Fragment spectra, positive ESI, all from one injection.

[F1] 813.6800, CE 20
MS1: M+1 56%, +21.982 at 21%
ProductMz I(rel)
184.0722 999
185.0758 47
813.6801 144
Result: sphingomyelin; SM 42:2;O2; C47H93N2O6P; [M+H]+. Only the total of carbons and double bonds is known. Elutes at 972 s.

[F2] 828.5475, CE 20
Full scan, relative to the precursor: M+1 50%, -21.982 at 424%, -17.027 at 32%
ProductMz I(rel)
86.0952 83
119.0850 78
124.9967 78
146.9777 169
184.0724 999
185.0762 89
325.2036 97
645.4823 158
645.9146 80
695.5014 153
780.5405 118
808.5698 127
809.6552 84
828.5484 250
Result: The ion is C46H80NNaO8P+. Class: Glycerophospholipids. This ion alone may not settle the call. Elutes at 972 s.

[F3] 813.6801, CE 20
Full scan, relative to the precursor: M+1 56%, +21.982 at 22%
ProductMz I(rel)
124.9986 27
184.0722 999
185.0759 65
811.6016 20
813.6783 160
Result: sphingomyelin; SM 42:2;O2; C47H93N2O6P; [M+H]+. Sum composition; the individual chains are not resolved. Elutes at 973 s.

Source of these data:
Sample origin: Homo sapiens
Instrument: Bruker TIMS tof MS
Run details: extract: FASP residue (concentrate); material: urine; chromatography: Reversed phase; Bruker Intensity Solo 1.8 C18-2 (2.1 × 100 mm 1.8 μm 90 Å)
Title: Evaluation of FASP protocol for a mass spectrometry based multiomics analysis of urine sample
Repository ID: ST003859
